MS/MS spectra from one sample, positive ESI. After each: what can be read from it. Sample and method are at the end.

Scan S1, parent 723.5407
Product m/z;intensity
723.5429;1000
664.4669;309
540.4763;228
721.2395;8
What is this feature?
Likely formula C39H77N2O6P ([M+Na]+, ion C39H77N2NaO6P+). Estimated probability 0.97. tR 321 s.
Peak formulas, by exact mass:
- 664.4669 C36H68NNaO6P+ loss of C3H9N
- 723.5429 C39H77N2NaO6P+ (precursor)

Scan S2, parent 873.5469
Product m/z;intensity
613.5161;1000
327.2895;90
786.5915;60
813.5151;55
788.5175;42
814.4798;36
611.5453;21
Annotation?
Lipid PI 37:4 (C46H81O13P, [M+H]+); chains and positions are not fixed. Estimated probability 0.98. tR 328 s.
Peak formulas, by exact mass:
- 327.2895 C20H39O3+

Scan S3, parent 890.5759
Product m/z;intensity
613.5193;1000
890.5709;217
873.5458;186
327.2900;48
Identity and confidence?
Likely formula C46H81O13P ([M+NH4]+, ion C46H85NO13P+). Estimated probability 0.99. tR 328 s.
Peak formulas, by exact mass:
- 327.2900 C20H39O3+
- 613.5193 C40H69O4+
- 873.5458 C46H82O13P+ loss of NH3
- 890.5709 C46H85NO13P+ (precursor)

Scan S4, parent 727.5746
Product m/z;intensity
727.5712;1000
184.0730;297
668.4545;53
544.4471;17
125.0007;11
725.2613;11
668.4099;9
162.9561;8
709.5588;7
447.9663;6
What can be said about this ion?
sphingomyelin; SM 36:3;O2; C41H79N2O6P; [M+H]+. tR 335 s.
Peak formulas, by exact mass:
- 184.0730 C5H15NO4P+
- 727.5712 C41H80N2O6P+ (precursor)

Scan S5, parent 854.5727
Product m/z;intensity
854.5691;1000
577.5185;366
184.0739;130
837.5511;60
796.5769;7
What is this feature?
Precursor ion composition C43H85NO13P+; no structure assigned. tR 336 s.
Peak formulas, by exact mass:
- 184.0739 C5H15NO4P+
- 577.5185 C37H69O4+
- 837.5511 C43H82O13P+ loss of NH3
- 854.5691 C43H85NO13P+ (precursor)

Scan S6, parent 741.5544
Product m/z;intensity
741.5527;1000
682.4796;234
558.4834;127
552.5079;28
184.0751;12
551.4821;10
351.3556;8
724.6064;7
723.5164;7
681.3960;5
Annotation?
Likely formula C39H79N2O7P ([M+Na]+, ion C39H79N2NaO7P+). Class: Sphingolipids. Estimated probability 0.95. tR 338 s.
Peak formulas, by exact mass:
- 682.4796 C36H70NNaO7P+ loss of C3H9N
- 741.5527 C39H79N2NaO7P+ (precursor)

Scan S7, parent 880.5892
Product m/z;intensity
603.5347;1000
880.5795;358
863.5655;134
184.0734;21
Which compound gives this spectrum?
Likely formula C45H83O13P ([M+NH4]+, ion C45H87NO13P+). Estimated probability 1.00. tR 341 s.
Peak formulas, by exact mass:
- 603.5347 C39H71O4+
- 863.5655 C45H84O13P+ loss of NH3

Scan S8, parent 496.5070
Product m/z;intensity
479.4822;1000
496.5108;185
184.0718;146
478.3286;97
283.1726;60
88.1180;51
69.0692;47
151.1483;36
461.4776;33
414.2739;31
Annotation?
Composition C32H66NO2+; not identified further. Estimated probability 0.91. tR 342 s.
Peak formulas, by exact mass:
- 69.0692 C5H9+
- 479.4822 C32H63O2+ loss of NH3
- 496.5108 C32H66NO2+ (precursor)

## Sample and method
Species: Mus musculus
Study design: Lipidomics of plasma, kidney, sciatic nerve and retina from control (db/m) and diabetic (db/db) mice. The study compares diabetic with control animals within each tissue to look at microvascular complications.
Genotype: db/m
Health: control
Material: plasma
Enos background: +/+
Project: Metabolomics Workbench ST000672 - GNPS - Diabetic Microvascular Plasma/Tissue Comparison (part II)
